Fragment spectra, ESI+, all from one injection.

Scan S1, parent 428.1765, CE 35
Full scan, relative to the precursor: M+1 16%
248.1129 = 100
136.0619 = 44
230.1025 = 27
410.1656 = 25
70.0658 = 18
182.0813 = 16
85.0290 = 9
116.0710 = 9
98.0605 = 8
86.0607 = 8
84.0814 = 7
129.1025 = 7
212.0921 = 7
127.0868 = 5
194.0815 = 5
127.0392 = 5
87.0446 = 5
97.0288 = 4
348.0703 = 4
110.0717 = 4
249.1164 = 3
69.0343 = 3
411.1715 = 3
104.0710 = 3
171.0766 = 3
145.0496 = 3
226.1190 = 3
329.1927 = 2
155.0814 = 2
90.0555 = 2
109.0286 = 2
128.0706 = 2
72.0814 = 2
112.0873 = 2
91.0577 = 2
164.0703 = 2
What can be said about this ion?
C16H30NO12+; most likely C16H29NO12 as [M+H]+. No structure assigned. Estimated probability 0.98. Retention time: 10.6 min.
Peak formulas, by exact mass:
- 410.1656: C16H28NO11+
- 248.1129: C10H18NO6+
- 230.1025: C10H16NO5+
- 212.0921: C10H14NO4+
- 194.0815: C10H12NO3+
- 182.0813: C9H12NO3+
- 127.0392: C6H7O3+
- 116.0710: C5H10NO2+
- 98.0605: C5H8NO+
- 97.0288: C5H5O2+
- 87.0446: C4H7O2+
- 86.0607: C4H8NO+
- 85.0290: C4H5O2+
- 84.0814: C5H10N+
- 70.0658: C4H8N+

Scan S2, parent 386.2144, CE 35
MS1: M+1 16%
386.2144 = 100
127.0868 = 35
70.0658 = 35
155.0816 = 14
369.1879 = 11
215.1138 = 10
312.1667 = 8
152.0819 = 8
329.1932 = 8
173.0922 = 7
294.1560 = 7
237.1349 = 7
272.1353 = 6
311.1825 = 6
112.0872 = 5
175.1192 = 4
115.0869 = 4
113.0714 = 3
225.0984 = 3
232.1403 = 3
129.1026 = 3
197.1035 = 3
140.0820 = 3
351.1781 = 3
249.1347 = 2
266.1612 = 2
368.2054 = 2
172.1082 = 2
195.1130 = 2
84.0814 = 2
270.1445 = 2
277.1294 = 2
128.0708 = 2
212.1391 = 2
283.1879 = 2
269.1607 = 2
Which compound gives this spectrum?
C15H28N7O5+; most likely C15H27N7O5 as [M+H]+. No structure assigned. Likely class: Polypeptides. Estimated probability 0.99. Retention time: 10.6 min.
Peak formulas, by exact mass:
- 386.2144: C15H28N7O5+ (precursor)
- 369.1879: C15H25N6O5+
- 368.2054: C15H26N7O4+
- 351.1781: C15H23N6O4+
- 329.1932: C13H25N6O4+
- 312.1667: C13H22N5O4+
- 311.1825: C13H23N6O3+
- 294.1560: C13H20N5O3+
- 283.1879: C12H23N6O2+
- 277.1294: C13H17N4O3+
- 272.1353: C10H18N5O4+
- 269.1607: C12H21N4O3+
- 266.1612: C12H20N5O2+
- 249.1347: C12H17N4O2+
- 237.1349: C11H17N4O2+
- 232.1403: C8H18N5O3+
- 225.0984: C9H13N4O3+
- 215.1138: C8H15N4O3+
- 212.1391: C10H18N3O2+
- 197.1035: C8H13N4O2+
- 195.1130: C10H15N2O2+
- 175.1192: C6H15N4O2+
- 173.0922: C7H13N2O3+
- 172.1082: C7H14N3O2+
- 155.0816: C7H11N2O2+
- 152.0819: C7H10N3O+
- 140.0820: C6H10N3O+
- 129.1026: C6H13N2O+
- 128.0708: C6H10NO2+
- 127.0868: C6H11N2O+
- 115.0869: C5H11N2O+
- 113.0714: C5H9N2O+
- 112.0872: C5H10N3+
- 84.0814: C5H10N+
- 70.0658: C4H8N+

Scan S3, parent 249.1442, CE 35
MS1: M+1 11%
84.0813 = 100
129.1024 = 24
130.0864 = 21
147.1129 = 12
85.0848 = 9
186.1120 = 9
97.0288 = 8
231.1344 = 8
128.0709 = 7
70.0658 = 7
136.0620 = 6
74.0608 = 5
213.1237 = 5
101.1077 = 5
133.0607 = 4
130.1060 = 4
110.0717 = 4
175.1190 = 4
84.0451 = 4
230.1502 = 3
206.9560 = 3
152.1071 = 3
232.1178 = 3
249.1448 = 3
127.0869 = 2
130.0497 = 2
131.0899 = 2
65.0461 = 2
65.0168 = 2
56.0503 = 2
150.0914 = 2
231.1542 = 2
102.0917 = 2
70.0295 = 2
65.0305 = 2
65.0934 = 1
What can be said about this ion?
Level 3: related to the [M+H]+ ion of Lys-C4:0, CCCC(=O)NC(CCCCN)C(=O)O, with +O2 (+31.9898 Da). (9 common, 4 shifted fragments) Formula C10H20N2O5, [M+H]+. Treat the relationship as a lead only. Retention time: 10.6 min.
Peak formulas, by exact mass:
- 249.1448: C10H21N2O5+ (precursor)
- 232.1178: C10H18NO5+
- 231.1344: C10H19N2O4+
- 213.1237: C10H17N2O3+
- 186.1120: C9H16NO3+
- 147.1129: C6H15N2O2+
- 130.0864: C6H12NO2+
- 129.1024: C6H13N2O+
- 102.0917: C5H12NO+
- 101.1077: C5H13N2+
- 84.0813: C5H10N+
- 74.0608: C3H8NO+
- 70.0658: C4H8N+
- 56.0503: C3H6N+

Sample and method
Species: Bacteroides thetaiotaomicron
Instrument: Thermo Q-Exactive HF
Strain: ATCC 29148
Time: 24 h
Treatment: 13C-labelled inulin tracer
Method: HILIC-HRMS
Material: microbial cells
Project: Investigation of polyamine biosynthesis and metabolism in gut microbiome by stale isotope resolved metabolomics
